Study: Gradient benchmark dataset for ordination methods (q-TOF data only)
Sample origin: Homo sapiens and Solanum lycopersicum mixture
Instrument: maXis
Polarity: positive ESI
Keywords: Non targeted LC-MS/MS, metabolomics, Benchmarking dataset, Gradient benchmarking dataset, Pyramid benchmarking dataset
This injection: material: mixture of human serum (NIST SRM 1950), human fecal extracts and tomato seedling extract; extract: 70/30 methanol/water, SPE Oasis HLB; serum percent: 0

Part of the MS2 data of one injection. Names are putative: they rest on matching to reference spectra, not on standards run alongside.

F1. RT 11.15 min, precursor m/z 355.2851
{113.060, 999} = C6H9O2+; {95.049, 503} = C6H7O+; {277.253, 325} = C19H33O+; {295.263, 174} = C19H35O2+; {278.257, 90}; {114.064, 62}; {96.053, 38}; {296.268, 38}
Annotation: Likely formula C21H38O4 ([M+H]+, ion C21H39O4+).
Possible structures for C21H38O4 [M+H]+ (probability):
- Persenone B, CCCCCCCCCCCCCC=CC(=O)CC(O)COC(C)=O (38%)
- [(2R,3R,4R)-2-methyl-5-oxo-4-tetradecyloxolan-3-yl] acetate, CCCCCCCCCCCCCCC1C(=O)OC(C)C1OC(C)=O (4%)
- 7-(2-hydroxytetradecyl)-2,6-dioxabicyclo[3.3.1]nonan-3-one, CCCCCCCCCCCCC(O)CC1CC2CC(CC(=O)O2)O1 (3%)
- not listed (55%)

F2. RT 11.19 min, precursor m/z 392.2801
{136.039, 999} = C7H6NO2+; {392.279, 417} = C23H38NO4+ (precursor); {374.270, 175} = C23H36NO3+; {108.044, 159} = C6H6NO+; {154.050, 103} = C7H8NO3+; {110.061, 82} = C6H8NO+; {137.043, 62}; {375.273, 39}; {239.235, 38}; {138.054, 38}; {348.289, 37}; {109.101, 30}
Annotation: Composition C23H38NO4+; not identified further. Class: Benzene and substituted derivatives.

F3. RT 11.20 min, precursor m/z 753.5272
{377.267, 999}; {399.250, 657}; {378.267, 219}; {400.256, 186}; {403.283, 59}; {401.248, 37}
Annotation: Unknown.

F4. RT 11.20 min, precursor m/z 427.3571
{201.163, 999} = C15H21+; {215.179, 861} = C16H23+; {189.165, 526} = C14H21+; {177.165, 509} = C13H21+; {175.147, 483} = C13H19+; {409.347, 477} = C29H45O+; {161.133, 454} = C12H17+; {187.148, 420} = C14H19+; {121.101, 368} = C9H13+; {159.114, 349}; {203.178, 330}; {147.115, 326}; {133.103, 280}; {119.084, 225}; {163.149, 225} = C12H19+; {243.210, 211} = C18H27+; {202.166, 190}; {191.178, 183}; {173.132, 170} = C13H17+; {145.103, 168}; {193.156, 159}; {135.117, 157} = C10H15+; {229.198, 157}; {107.087, 149}; {227.179, 144} = C17H23+; {109.101, 132} = C8H13+; {105.071, 124} = C8H9+; {165.093, 121}
Annotation: Composition C29H47O2+; not identified further.

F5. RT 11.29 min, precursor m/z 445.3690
{165.091, 999} = C10H13O2+; {149.096, 348} = C10H13O+; {205.122, 256} = C13H17O2+; {191.106, 196} = C12H15O2+; {203.108, 194} = C13H15O2+; {177.090, 126}; {231.138, 101} = C15H19O2+; {163.112, 90} = C11H15O+; {219.138, 86} = C14H19O2+; {166.094, 74}; {175.111, 71} = C12H15O+; {189.092, 68}; {427.357, 58} = C29H47O2+; {137.095, 49}; {189.126, 48}; {187.113, 48} = C13H15O+; {217.123, 46} = C14H17O2+; {203.144, 46} = C14H19O+; {179.104, 40}; {206.127, 37}; {150.099, 35}; {204.112, 33}; {190.097, 31}; {109.102, 30}; {201.129, 30}
Annotation: Composition C29H49O3+; not identified further. Class: Prenol lipids.

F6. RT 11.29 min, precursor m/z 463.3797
{165.091, 999} = C10H13O2+; {205.122, 258} = C13H17O2+; {191.107, 187} = C12H15O2+; {427.355, 162} = C29H47O2+; {177.091, 160} = C11H13O2+; {203.107, 144} = C13H15O2+; {149.096, 131} = C10H13O+; {166.094, 112}; {231.137, 107} = C15H19O2+; {163.112, 102} = C11H15O+; {219.138, 88} = C14H19O2+; {175.111, 64} = C12H15O+; {189.092, 52} = C12H13O2+; {217.122, 48} = C14H17O2+; {189.128, 48} = C13H17O+; {428.360, 47}; {203.143, 47} = C14H19O+; {233.152, 43}; {206.125, 35}; {137.096, 34}; {179.107, 31}; {201.127, 31}; {187.112, 30}
Annotation: Likely formula C29H50O4 ([M+H]+, ion C29H51O4+). Class: Prenol lipids.
Possible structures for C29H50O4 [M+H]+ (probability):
- Cc1c(C)c2c(c(C)c1O)CCC(C)(CCCC(C)CCCC(C)(O)CCCC(C)(C)O)O2 (22%)
- Cc1c(C)c2c(c(C)c1O)CCC(C)(CCCC(C)CC(O)CC(C)CCCC(C)(C)O)O2 (5%)
- CC1=C(C)C(=O)C(CCC(C)(O)CCCC(C)CCCC(C)CCCC(C)CO)=C(C)C1=O (4%)
- not listed (69%)

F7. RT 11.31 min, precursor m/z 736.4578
{308.090, 999}; {179.048, 778}; {165.091, 656} = C10H13O2+; {233.060, 291}; {162.022, 262} = C5H8NO3S+; {309.092, 96}; {245.057, 79} = C12H9N2O4+; {166.096, 59}; {180.051, 50}; {428.366, 48} = C24H50N3OS+; {291.062, 43} = C13H11N2O6+; {310.091, 42} = C18H16NO2S+; {429.369, 40}; {234.064, 34}
Annotation: Likely formula C39H65N3O8S ([M+H]+, ion C39H66N3O8S+).

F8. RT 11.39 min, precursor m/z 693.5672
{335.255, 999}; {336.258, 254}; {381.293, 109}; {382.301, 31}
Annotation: No annotation.

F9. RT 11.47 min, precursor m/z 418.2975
{136.039, 999} = C7H6NO2+; {152.035, 314} = C7H6NO3+; {418.294, 208} = C25H40NO4+ (precursor); {154.049, 177} = C7H8NO3+; {232.097, 142} = C13H14NO3+; {400.284, 136} = C25H38NO3+; {218.080, 115}; {108.044, 94} = C6H6NO+; {250.107, 87} = C13H16NO4+; {180.030, 84} = C8H6NO4+; {137.044, 82}; {204.063, 78}; {135.119, 76}; {246.113, 75} = C14H16NO3+; {110.061, 72}; {260.131, 68}; {247.242, 65} = C18H31+; {236.092, 64} = C12H14NO4+; {149.131, 60}; {164.034, 56} = C8H6NO3+; {278.137, 55}; {292.152, 53}; {306.169, 51} = C17H24NO4+; {320.185, 48} = C18H26NO4+; {265.251, 46}; {264.127, 43}; {222.078, 42}; {248.127, 41} = C14H18NO3+
Annotation: Likely formula C25H39NO4 ([M+H]+, ion C25H40NO4+). Class: Benzene and substituted derivatives.

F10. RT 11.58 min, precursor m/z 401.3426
{137.060, 999} = C8H9O2+; {177.091, 323} = C11H13O2+; {163.075, 131} = C10H11O2+; {191.107, 127} = C12H15O2+; {138.063, 83}; {109.065, 50} = C7H9O+; {151.076, 42} = C9H11O2+; {178.095, 35}
Annotation: Composition C27H45O2+; not identified further. Class: Prenol lipids.

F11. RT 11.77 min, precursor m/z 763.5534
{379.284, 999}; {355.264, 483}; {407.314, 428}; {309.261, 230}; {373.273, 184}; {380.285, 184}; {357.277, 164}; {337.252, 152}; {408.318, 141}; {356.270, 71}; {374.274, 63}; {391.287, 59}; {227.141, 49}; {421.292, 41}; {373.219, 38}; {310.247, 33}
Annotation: Not annotated.

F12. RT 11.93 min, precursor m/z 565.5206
{265.253, 999} = C18H33O+; {247.242, 646} = C18H31+; {135.117, 369} = C10H15+; {121.101, 300} = C9H13+; {149.133, 290} = C11H17+; {163.147, 220}; {266.256, 208}; {109.102, 187} = C8H13+; {139.112, 176} = C9H15O+; {177.163, 161} = C13H21+; {191.179, 150} = C14H23+; {167.143, 145} = C11H19O+; {97.102, 132} = C7H13+; {248.246, 130}; {95.086, 128} = C7H11+; {529.496, 127} = C36H65O2+; {195.174, 127} = C13H23O+; {111.117, 124} = C8H15+; {153.127, 122} = C10H17O+; {125.096, 108} = C8H13O+; {181.159, 105} = C12H21O+; {107.085, 98} = C8H11+; {123.117, 84} = C9H15+; {205.196, 83} = C15H25+; {209.190, 82} = C14H25O+; {137.133, 77} = C10H17+; {111.081, 70} = C7H11O+; {151.148, 69} = C11H19+
Annotation: Composition C36H69O4+; not identified further. Class: Fatty Acyls.

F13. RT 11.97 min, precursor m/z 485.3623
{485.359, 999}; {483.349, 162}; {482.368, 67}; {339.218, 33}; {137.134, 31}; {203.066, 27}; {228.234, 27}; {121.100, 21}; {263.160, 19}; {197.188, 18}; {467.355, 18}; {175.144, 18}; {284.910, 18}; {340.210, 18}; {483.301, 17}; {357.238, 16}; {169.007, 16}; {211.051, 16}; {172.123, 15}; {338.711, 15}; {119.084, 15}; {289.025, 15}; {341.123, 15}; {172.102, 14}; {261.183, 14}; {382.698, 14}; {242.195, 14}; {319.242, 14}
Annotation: Not annotated.

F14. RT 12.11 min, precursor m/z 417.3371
{255.211, 999} = C19H27+; {273.222, 468} = C19H29O+; {161.133, 248} = C12H17+; {256.215, 193}; {147.116, 144}; {159.116, 128} = C12H15+; {173.133, 95} = C13H17+; {274.226, 88}; {145.102, 56}; {151.076, 51}; {135.117, 47} = C10H15+; {199.152, 42}; {417.336, 40} = C27H45O3+ (precursor); {213.164, 37} = C16H21+; {105.068, 33}
Annotation: Tentative: Tigogenin (C27H44O3, [M+H]+), C12(CCC(C)CO1)OC1CC3C4CCC5CC(O)CCC5(C)C4CCC3(C)C1C2C, or a close isomer. Belongs to Prenol lipids.

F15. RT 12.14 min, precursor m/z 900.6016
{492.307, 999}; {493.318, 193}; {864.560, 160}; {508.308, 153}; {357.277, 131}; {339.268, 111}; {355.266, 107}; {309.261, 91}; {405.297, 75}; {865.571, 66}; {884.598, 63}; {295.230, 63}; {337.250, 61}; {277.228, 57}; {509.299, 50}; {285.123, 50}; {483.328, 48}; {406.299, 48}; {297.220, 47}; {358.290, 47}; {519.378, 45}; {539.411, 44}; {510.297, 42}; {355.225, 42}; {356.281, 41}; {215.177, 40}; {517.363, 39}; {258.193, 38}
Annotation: No annotation.

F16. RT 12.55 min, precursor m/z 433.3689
{151.075, 999} = C9H11O2+; {191.108, 190} = C12H15O2+; {152.080, 106}; {205.122, 56} = C13H17O2+; {177.092, 49} = C11H13O2+; {150.068, 39}
Annotation: Likely formula C28H48O3 ([M+H]+, ion C28H49O3+). Class: Prenol lipids.
Possible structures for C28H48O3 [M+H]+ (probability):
- 13'-Hydroxy-gamma-tocopherol, Cc1c(O)cc2c(c1C)OC(C)(CCCC(C)CCCC(C)CCCC(C)CO)CC2 (30%)
- Cc1cc(O)c(C)c2c1OC(C)(CCCC(C)CCCC(C)CCCC(C)CO)CC2 (in silico) (4%)
- not listed (66%)

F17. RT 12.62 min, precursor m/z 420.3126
{136.039, 999} = C7H6NO2+; {420.311, 509} = C25H42NO4+ (precursor); {402.301, 196} = C25H40NO3+; {154.050, 142} = C7H8NO3+; {108.045, 141} = C6H6NO+; {137.041, 90}; {110.061, 80} = C6H8NO+; {376.320, 54} = C24H42NO2+; {220.100, 47}; {403.313, 33}; {138.054, 32}; {262.143, 30}
Annotation: Composition C25H42NO4+; not identified further. Class: Benzene and substituted derivatives.

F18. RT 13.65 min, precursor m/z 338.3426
{338.342, 999} = C22H44NO+ (precursor); {282.280, 755} = C18H36NO+; {107.086, 398} = C8H11+; {95.086, 383} = C7H11+; {135.117, 296} = C10H15+; {97.065, 296} = C6H9O+; {97.103, 296}; {121.100, 295}; {93.071, 228}; {303.305, 202} = C22H39+; {149.132, 198} = C11H17+; {111.082, 173}; {100.075, 166} = C5H10NO+; {177.163, 139} = C13H21+; {191.177, 125}; {100.113, 124} = C6H14N+; {114.092, 123} = C6H12NO+; {156.138, 116} = C9H18NO+; {125.093, 114}; {283.282, 114}; {167.142, 109} = C11H19O+; {296.336, 104}; {296.298, 92}; {195.179, 91}; {205.193, 90}; {226.223, 86}; {198.188, 81}; {110.106, 81}
Annotation: Composition C22H44NO+; not identified further. Class: Fatty Acyls.

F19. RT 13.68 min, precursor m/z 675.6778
{338.342, 999} = C22H44NO+; {321.314, 300}; {339.347, 168}; {303.303, 125}; {184.072, 105}; {135.115, 97}; {163.148, 77} = C12H19+; {226.217, 73} = C14H28NO+; {322.311, 72} = C21H40NO+; {198.186, 65} = C12H24NO+; {114.091, 58} = C6H12NO+; {304.309, 58}; {109.103, 58}; {121.101, 56} = C9H13+; {223.203, 55}; {149.128, 55} = C6H17N2O2+; {142.122, 53} = C8H16NO+; {282.279, 52} = C18H36NO+; {212.199, 49}; {111.117, 48} = C8H15+; {123.117, 45} = C9H15+; {128.110, 45}; {240.231, 44}; {95.087, 43}; {170.156, 42}; {191.182, 41}; {268.265, 37}; {254.255, 35}
Annotation: Composition C44H87N2O2+; not identified further. Class: Fatty Acyls.

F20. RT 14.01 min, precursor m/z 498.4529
{208.206, 999} = C14H26N+; {196.206, 271} = C13H26N+; {209.209, 172}; {226.217, 126} = C14H28NO+; {197.211, 90}; {227.229, 55}
Annotation: Composition C30H60NO4+; not identified further.

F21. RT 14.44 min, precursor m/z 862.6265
{264.269, 999} = C18H34N+; {520.507, 380} = C34H66NO2+; {265.270, 162}; {521.510, 153}; {282.278, 111} = C18H36NO+; {502.498, 84} = C34H64NO+; {252.269, 76} = C17H34N+; {844.614, 55} = C46H86NO12+; {503.499, 38}
Annotation: Likely formula C46H87NO13 ([M+H]+, ion C46H88NO13+). Class: Sphingolipids.

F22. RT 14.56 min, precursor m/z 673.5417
{355.262, 999} = C24H35O2+; {309.258, 552} = C23H33+; {337.252, 377} = C24H33O+; {356.266, 272}; {245.154, 175} = C16H21O2+; {310.261, 144}; {227.143, 98} = C16H19O+; {215.180, 96} = C16H23+; {357.275, 86}; {338.256, 71}; {149.131, 70}; {319.239, 69}; {145.102, 55} = C11H13+; {373.274, 52} = C24H37O3+; {199.149, 51} = C15H19+; {135.118, 49} = C10H15+; {163.149, 47} = C12H19+; {265.253, 46} = C18H33O+; {213.163, 46} = C16H21+; {201.163, 45} = C15H21+; {246.157, 41}; {147.118, 41} = C11H15+; {161.132, 38}; {159.117, 36}; {247.241, 35}; {227.181, 35}; {327.268, 33}; {259.168, 31}
Annotation: Likely formula C42H72O6 ([M+H]+, ion C42H73O6+). Class: Steroids and steroid derivatives.
Possible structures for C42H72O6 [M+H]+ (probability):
- CCCCCCC(O)CCCCCCCCCCC(=O)OC1CCC2(C)C(CCC3C2CC(=O)C2(C)C(C(C)CCC(=O)O)CCC32)C1 (in silico) (9%)
- CCCCCCCCC=CCCCCCCCC(=O)OC1CCC2(C)C(C1)CC(O)C1C2CC(O)C2(C)C(C(C)CCC(=O)O)CCC12 (7%)
- not listed (84%)
